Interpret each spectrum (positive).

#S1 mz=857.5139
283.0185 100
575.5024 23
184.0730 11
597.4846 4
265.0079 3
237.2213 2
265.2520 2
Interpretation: Ion C43H79NaO13P+, likely [M+Na]+ of C43H79O13P; structure open. Class: Glycerophospholipids. Estimated probability 0.96. Retention 2339 s.
Peaks: 184.0730: C9H12O4+•; 283.0185: C6H13NaO9P+

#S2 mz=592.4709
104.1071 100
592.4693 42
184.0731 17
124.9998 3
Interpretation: Lipid LPC O-24:1 (C32H66NO6P, [M+H]+); chains and positions are not fixed. Estimated probability 0.94. Retention 2389 s.
Peaks: 104.1071: C5H14NO+; 184.0731: C5H15NO4P+; 592.4693: precursor

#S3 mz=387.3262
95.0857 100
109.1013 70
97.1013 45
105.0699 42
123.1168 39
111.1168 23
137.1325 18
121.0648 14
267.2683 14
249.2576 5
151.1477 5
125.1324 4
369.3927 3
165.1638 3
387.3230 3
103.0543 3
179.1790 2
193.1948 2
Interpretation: Ion formula C26H43O2+; adduct and structure open. Estimated probability 0.99. Retention 2394 s.
Peaks: 95.0857: C7H11+; 97.1013: C7H13+; 105.0699: C8H9+; 109.1013: C8H13+; 111.1168: C8H15+; 121.0648: C8H9O+; 123.1168: C9H15+; 137.1325: C10H17+; 151.1477: C11H19+; 249.2576: C18H33+; 267.2683: C18H35O+; 387.3230: precursor

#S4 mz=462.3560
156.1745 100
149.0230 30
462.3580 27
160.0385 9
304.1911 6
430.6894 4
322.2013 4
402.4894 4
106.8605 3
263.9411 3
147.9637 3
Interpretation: Ion C28H48NO4+, likely [M+H]+ of C28H47NO4; structure open. Class: Benzene and substituted derivatives. Estimated probability 0.95. Retention 2522 s.
Peaks: 149.0230: C8H5O3+; 156.1745: C10H22N+; 160.0385: C9H6NO2+; 304.1911: C18H26NO3+; 462.3580: precursor

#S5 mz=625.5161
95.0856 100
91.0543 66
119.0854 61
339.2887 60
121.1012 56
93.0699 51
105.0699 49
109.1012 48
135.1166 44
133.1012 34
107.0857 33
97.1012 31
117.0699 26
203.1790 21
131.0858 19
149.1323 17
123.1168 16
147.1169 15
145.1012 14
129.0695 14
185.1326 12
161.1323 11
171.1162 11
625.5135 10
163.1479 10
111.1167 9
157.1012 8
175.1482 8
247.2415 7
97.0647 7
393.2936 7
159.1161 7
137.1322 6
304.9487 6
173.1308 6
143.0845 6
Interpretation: Ion C41H69O4+, likely [M+H-H2O]+ of C41H70O5; structure open. Class: Glycerolipids. Estimated probability 0.98. Retention 2523 s.
Peaks: 91.0543: C7H7+; 93.0699: C7H9+; 95.0856: C7H11+; 97.0647: C6H9O+; 97.1012: C7H13+; 105.0699: C8H9+; 107.0857: C8H11+; 109.1012: C8H13+; 111.1167: C8H15+; 117.0699: C9H9+; 119.0854: C9H11+; 121.1012: C9H13+; 123.1168: C9H15+; 129.0695: C10H9+; 131.0858: C10H11+; 133.1012: C10H13+; 135.1166: C10H15+; 137.1322: C10H17+; 145.1012: C11H13+; 147.1169: C11H15+; 149.1323: C11H17+; 157.1012: C12H13+; 159.1161: C12H15+; 161.1323: C12H17+; 163.1479: C12H19+; 171.1162: C13H15+; 175.1482: C13H19+; 185.1326: C14H17+; 203.1790: C15H23+; 247.2415: C18H31+; 339.2887: C21H39O3+; 625.5135: precursor

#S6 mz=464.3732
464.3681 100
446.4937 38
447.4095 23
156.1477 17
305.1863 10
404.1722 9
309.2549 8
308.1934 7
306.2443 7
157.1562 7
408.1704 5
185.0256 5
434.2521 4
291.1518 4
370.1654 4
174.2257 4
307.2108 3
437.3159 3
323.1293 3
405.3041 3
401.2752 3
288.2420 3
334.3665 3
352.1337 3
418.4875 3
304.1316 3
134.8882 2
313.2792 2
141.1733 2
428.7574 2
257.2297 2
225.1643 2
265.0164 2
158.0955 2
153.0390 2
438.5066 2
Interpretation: No confident match or formula. Retention 2572 s.

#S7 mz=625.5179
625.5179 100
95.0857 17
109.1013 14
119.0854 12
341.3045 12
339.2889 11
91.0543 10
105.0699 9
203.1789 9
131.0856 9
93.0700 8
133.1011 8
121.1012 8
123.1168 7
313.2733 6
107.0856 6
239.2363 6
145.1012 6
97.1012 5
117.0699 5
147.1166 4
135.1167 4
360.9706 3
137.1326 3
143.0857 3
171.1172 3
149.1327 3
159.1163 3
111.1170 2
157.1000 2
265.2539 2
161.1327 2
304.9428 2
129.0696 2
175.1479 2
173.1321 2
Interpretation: Best ion formula, uncertain: C41H69O4+. Retention 2583 s.
Peaks: 91.0543: C7H7+; 93.0700: C7H9+; 95.0857: C7H11+; 97.1012: C7H13+; 105.0699: C8H9+; 107.0856: C8H11+; 109.1013: C8H13+; 111.1170: C8H15+; 117.0699: C9H9+; 119.0854: C9H11+; 121.1012: C9H13+; 123.1168: C9H15+; 129.0696: C10H9+; 131.0856: C10H11+; 133.1011: C10H13+; 135.1167: C10H15+; 137.1326: C10H17+; 143.0857: C11H11+; 145.1012: C11H13+; 147.1166: C11H15+; 149.1327: C11H17+; 159.1163: C12H15+; 161.1327: C12H17+; 171.1172: C13H15+; 173.1321: C13H17+; 175.1479: C13H19+; 203.1789: C15H23+; 239.2363: C16H31O+; 313.2733: C19H37O3+; 339.2889: C21H39O3+; 341.3045: C21H41O3+; 625.5179: precursor

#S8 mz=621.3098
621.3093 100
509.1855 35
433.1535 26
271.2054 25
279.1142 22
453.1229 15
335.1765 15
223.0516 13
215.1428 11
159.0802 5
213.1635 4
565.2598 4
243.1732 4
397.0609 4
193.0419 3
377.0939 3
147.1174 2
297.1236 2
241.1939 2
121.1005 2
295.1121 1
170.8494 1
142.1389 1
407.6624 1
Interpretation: Ion C33H51O7P2+, likely [M+H]+ of C33H50O7P2; structure open. Class: Benzene and substituted derivatives. Estimated probability 0.96. Retention 2592 s.
Ranked candidates for C33H50O7P2 [M+H]+: CC(C)(C)c1ccc(OP2OCC3(CO2)COP(=O)(Oc2ccc(C(C)(C)C)cc2C(C)(C)C)OC3)c(C(C)(C)C)c1 0.30; CC(C)(C)c1ccc(OP2(=O)OCC3(CO2)COP(=O)(c2ccc(C(C)(C)C)cc2C(C)(C)C)OC3)c(C(C)(C)C)c1 (in silico) 0.04; none of these 0.66
Peaks: 121.1005: C9H13+; 147.1174: C11H15+; 159.0802: C11H11O+; 213.1635: C16H21+; 215.1428: C15H19O+; 223.0516: C11H12O3P+; 271.2054: C19H27O+; 279.1142: C15H20O3P+; 335.1765: C19H28O3P+; 397.0609: C17H19O7P2+; 433.1535: C19H31O7P2+; 453.1229: C21H27O7P2+; 509.1855: C25H35O7P2+; 621.3093: precursor

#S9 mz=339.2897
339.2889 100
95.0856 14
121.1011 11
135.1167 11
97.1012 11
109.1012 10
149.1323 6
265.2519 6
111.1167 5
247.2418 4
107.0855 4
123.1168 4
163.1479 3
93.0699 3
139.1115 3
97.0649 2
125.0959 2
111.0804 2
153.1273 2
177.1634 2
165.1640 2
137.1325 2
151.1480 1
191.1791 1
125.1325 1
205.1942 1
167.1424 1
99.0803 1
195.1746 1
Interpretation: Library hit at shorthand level: MG 18:1 | C21H40O4 | [M+H-H2O]+. Double-bond position and branching are not determined. Belongs to monoacylglycerol. Retention 2593 s.
Peaks: 93.0699: C7H9+; 95.0856: C7H11+; 97.0649: C6H9O+; 97.1012: C7H13+; 99.0803: C6H11O+; 107.0855: C8H11+; 109.1012: C8H13+; 111.0804: C7H11O+; 111.1167: C8H15+; 121.1011: C9H13+; 123.1168: C9H15+; 125.0959: C8H13O+; 125.1325: C9H17+; 135.1167: C10H15+; 137.1325: C10H17+; 139.1115: C9H15O+; 149.1323: C11H17+; 151.1480: C11H19+; 153.1273: C10H17O+; 163.1479: C12H19+; 165.1640: C12H21+; 167.1424: C11H19O+; 177.1634: C13H21+; 191.1791: C14H23+; 195.1746: C13H23O+; 247.2418: C18H31+ (loss of C3H8O3); 265.2519: C18H33O+ (loss of C3H6O2); 339.2889: precursor

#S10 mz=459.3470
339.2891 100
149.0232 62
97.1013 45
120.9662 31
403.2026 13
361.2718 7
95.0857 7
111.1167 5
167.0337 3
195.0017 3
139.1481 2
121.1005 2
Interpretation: Ion C29H47O4+, likely [M+H]+ of C29H46O4; structure open. Class: Benzene and substituted derivatives. Estimated probability 0.90. Retention 2617 s.
Ranked candidates for C29H46O4 [M+H]+: 1-O-decyl 2-O-[(E)-undec-2-enyl] benzene-1,2-dicarboxylate, CCCCCCCCC=CCOC(=O)c1ccccc1C(=O)OCCCCCCCCCC 0.13; none of these 0.87
Peaks: 95.0857: C7H11+; 97.1013: C7H13+; 111.1167: C8H15+; 149.0232: C8H5O3+; 339.2891: C21H39O3+

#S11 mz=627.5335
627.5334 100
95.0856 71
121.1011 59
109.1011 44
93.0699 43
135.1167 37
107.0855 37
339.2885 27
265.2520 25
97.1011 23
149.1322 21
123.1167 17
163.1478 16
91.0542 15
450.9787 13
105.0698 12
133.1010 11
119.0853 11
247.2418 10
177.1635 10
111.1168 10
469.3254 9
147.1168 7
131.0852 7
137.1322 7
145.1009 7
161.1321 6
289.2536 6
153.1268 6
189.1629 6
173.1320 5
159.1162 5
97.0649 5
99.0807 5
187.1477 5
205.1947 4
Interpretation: Ion C41H71O4+, likely [M+H-H2O]+ of C41H72O5; structure open. Class: Glycerolipids. Estimated probability 0.99. Retention 2637 s.
Peaks: 91.0542: C7H7+; 93.0699: C7H9+; 95.0856: C7H11+; 97.0649: C6H9O+; 97.1011: C7H13+; 99.0807: C6H11O+; 105.0698: C8H9+; 107.0855: C8H11+; 109.1011: C8H13+; 111.1168: C8H15+; 119.0853: C9H11+; 121.1011: C9H13+; 123.1167: C9H15+; 131.0852: C10H11+; 133.1010: C10H13+; 135.1167: C10H15+; 137.1322: C10H17+; 145.1009: C11H13+; 147.1168: C11H15+; 149.1322: C11H17+; 153.1268: C10H17O+; 159.1162: C12H15+; 161.1321: C12H17+; 163.1478: C12H19+; 173.1320: C13H17+; 177.1635: C13H21+; 187.1477: C14H19+; 189.1629: C14H21+; 205.1947: C15H25+; 247.2418: C18H31+; 265.2520: C18H33O+; 289.2536: C20H33O+; 339.2885: C21H39O3+; 627.5334: precursor

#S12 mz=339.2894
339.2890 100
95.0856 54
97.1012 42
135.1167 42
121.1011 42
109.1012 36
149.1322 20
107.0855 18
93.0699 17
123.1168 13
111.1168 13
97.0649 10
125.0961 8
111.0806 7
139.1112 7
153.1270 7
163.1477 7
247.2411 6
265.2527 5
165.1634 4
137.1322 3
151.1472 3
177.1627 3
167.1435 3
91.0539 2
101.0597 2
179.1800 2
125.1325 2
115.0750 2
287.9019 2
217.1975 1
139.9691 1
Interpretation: Ion formula C21H39O3+; adduct and structure open. Estimated probability 1.00. Retention 2657 s.
Peaks: 91.0539: C7H7+; 93.0699: C7H9+; 95.0856: C7H11+; 97.0649: C6H9O+; 97.1012: C7H13+; 101.0597: C5H9O2+; 107.0855: C8H11+; 109.1012: C8H13+; 111.0806: C7H11O+; 111.1168: C8H15+; 121.1011: C9H13+; 123.1168: C9H15+; 125.0961: C8H13O+; 135.1167: C10H15+; 137.1322: C10H17+; 139.1112: C9H15O+; 149.1322: C11H17+; 151.1472: C11H19+; 153.1270: C10H17O+; 163.1477: C12H19+; 165.1634: C12H21+; 167.1435: C11H19O+; 247.2411: C18H31+ (loss of C3H8O3); 265.2527: C18H33O+ (loss of C3H6O2); 339.2890: precursor

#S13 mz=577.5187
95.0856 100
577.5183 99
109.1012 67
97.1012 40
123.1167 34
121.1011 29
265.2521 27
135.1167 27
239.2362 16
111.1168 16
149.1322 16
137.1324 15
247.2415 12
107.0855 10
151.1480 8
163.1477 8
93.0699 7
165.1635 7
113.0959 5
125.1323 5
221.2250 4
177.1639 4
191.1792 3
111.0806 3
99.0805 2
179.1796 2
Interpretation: Ion formula C37H69O4+; adduct and structure open. Class: Glycerolipids. Estimated probability 1.00. Retention 2661 s.
Peaks: 93.0699: C7H9+; 95.0856: C7H11+; 97.1012: C7H13+; 107.0855: C8H11+; 109.1012: C8H13+; 111.1168: C8H15+; 113.0959: C7H13O+; 121.1011: C9H13+; 123.1167: C9H15+; 125.1323: C9H17+; 135.1167: C10H15+; 137.1324: C10H17+; 149.1322: C11H17+; 151.1480: C11H19+; 163.1477: C12H19+; 165.1635: C12H21+; 239.2362: C16H31O+; 247.2415: C18H31+; 265.2521: C18H33O+; 577.5183: precursor

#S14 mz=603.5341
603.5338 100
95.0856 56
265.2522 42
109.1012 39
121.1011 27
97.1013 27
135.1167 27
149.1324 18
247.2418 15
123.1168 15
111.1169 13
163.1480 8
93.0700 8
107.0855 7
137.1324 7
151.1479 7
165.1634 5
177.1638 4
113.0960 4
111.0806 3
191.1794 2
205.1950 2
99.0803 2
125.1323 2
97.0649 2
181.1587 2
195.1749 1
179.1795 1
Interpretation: Ion C39H71O4+, likely [M+H-H2O]+ of C39H72O5; structure open. Class: Glycerolipids. Estimated probability 0.96. Retention 2713 s.
Peaks: 93.0700: C7H9+; 95.0856: C7H11+; 97.1013: C7H13+; 99.0803: C6H11O+; 107.0855: C8H11+; 109.1012: C8H13+; 111.0806: C7H11O+; 111.1169: C8H15+; 113.0960: C7H13O+; 121.1011: C9H13+; 123.1168: C9H15+; 135.1167: C10H15+; 137.1324: C10H17+; 149.1324: C11H17+; 151.1479: C11H19+; 163.1480: C12H19+; 165.1634: C12H21+; 177.1638: C13H21+; 191.1794: C14H23+; 205.1950: C15H25+; 247.2418: C18H31+; 265.2522: C18H33O+; 603.5338: precursor

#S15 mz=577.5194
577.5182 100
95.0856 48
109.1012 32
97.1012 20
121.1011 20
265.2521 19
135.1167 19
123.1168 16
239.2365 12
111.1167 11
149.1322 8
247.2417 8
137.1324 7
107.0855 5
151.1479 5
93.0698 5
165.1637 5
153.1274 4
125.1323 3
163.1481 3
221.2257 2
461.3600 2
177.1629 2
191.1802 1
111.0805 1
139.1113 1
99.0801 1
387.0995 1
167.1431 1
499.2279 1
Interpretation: Ion formula C37H69O4+; adduct and structure open. Class: Glycerolipids. Estimated probability 1.00. Retention 2722 s.
Peaks: 93.0698: C7H9+; 95.0856: C7H11+; 97.1012: C7H13+; 107.0855: C8H11+; 109.1012: C8H13+; 111.1167: C8H15+; 121.1011: C9H13+; 123.1168: C9H15+; 125.1323: C9H17+; 135.1167: C10H15+; 137.1324: C10H17+; 149.1322: C11H17+; 151.1479: C11H19+; 153.1274: C10H17O+; 163.1481: C12H19+; 165.1637: C12H21+; 239.2365: C16H31O+; 247.2417: C18H31+; 265.2521: C18H33O+; 577.5182: precursor

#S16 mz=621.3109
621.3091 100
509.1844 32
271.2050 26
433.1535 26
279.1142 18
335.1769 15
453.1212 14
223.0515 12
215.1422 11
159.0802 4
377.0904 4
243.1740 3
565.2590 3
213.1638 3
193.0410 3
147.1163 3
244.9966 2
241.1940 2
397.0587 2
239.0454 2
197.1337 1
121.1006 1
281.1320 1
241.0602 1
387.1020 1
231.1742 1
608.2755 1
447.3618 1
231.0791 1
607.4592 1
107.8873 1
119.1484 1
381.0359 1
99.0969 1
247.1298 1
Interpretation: Ion C33H51O7P2+, likely [M+H]+ of C33H50O7P2; structure open. Class: Benzene and substituted derivatives. Estimated probability 0.95. Retention 2724 s.
Ranked candidates for C33H50O7P2 [M+H]+: CC(C)(C)c1ccc(OP2OCC3(CO2)COP(=O)(Oc2ccc(C(C)(C)C)cc2C(C)(C)C)OC3)c(C(C)(C)C)c1 0.30; CC(C)(C)c1ccc(OP2(=O)OCC3(CO2)COP(=O)(c2ccc(C(C)(C)C)cc2C(C)(C)C)OC3)c(C(C)(C)C)c1 (in silico) 0.04; none of these 0.66
Peaks: 121.1006: C9H13+; 147.1163: C11H15+; 159.0802: C11H11O+; 213.1638: C16H21+; 215.1422: C15H19O+; 223.0515: C11H12O3P+; 239.0454: C4H17O7P2+; 241.1940: C18H25+; 243.1740: C17H23O+; 244.9966: C5H11O7P2+; 271.2050: C19H27O+; 279.1142: C15H20O3P+; 281.1320: C22H17+; 335.1769: C19H28O3P+; 377.0904: C15H23O7P2+; 397.0587: C17H19O7P2+; 433.1535: C19H31O7P2+; 453.1212: C21H27O7P2+; 509.1844: C25H35O7P2+; 621.3091: precursor

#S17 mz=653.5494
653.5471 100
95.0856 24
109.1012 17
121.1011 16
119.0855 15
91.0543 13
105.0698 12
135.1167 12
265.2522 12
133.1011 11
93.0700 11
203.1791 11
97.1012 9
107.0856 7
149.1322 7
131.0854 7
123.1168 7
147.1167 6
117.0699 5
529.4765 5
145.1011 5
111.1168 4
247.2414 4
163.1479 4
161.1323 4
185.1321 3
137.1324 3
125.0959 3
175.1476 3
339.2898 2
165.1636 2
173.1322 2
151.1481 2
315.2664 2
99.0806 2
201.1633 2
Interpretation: Ion formula C43H73O4+; adduct and structure open. Class: Glycerolipids. Estimated probability 0.98. Retention 2736 s.
Peaks: 91.0543: C7H7+; 93.0700: C7H9+; 95.0856: C7H11+; 97.1012: C7H13+; 99.0806: C6H11O+; 105.0698: C8H9+; 107.0856: C8H11+; 109.1012: C8H13+; 111.1168: C8H15+; 117.0699: C9H9+; 119.0855: C9H11+; 121.1011: C9H13+; 123.1168: C9H15+; 125.0959: C8H13O+; 131.0854: C10H11+; 133.1011: C10H13+; 135.1167: C10H15+; 137.1324: C10H17+; 145.1011: C11H13+; 147.1167: C11H15+; 149.1322: C11H17+; 151.1481: C11H19+; 161.1323: C12H17+; 163.1479: C12H19+; 165.1636: C12H21+; 173.1322: C13H17+; 175.1476: C13H19+; 185.1321: C14H17+; 201.1633: C15H21+; 203.1791: C15H23+; 247.2414: C18H31+; 265.2522: C18H33O+; 339.2898: C21H39O3+; 653.5471: precursor

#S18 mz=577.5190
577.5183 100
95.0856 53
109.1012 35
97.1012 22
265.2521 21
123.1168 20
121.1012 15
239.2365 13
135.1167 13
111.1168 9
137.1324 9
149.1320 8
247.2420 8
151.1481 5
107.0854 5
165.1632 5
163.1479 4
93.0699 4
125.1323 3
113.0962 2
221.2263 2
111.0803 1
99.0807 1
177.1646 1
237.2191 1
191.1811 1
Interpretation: Ion formula C37H69O4+; adduct and structure open. Class: Glycerolipids. Estimated probability 1.00. Retention 2785 s.
Peaks: 93.0699: C7H9+; 95.0856: C7H11+; 97.1012: C7H13+; 107.0854: C8H11+; 109.1012: C8H13+; 111.1168: C8H15+; 113.0962: C7H13O+; 121.1012: C9H13+; 123.1168: C9H15+; 125.1323: C9H17+; 135.1167: C10H15+; 137.1324: C10H17+; 149.1320: C11H17+; 151.1481: C11H19+; 163.1479: C12H19+; 165.1632: C12H21+; 239.2365: C16H31O+; 247.2420: C18H31+; 265.2521: C18H33O+; 577.5183: precursor

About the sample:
Organism: Homo sapiens
MS platform: LTQ Orbitrap Velos
Material: cultured lung cells, lipid extract
Method: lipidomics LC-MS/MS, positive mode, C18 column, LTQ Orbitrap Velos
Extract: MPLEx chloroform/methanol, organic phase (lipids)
Time: 0 h
Strain: Calu-3
Treatment: pandemic H1N1 influenza virus (Cal04)
Project: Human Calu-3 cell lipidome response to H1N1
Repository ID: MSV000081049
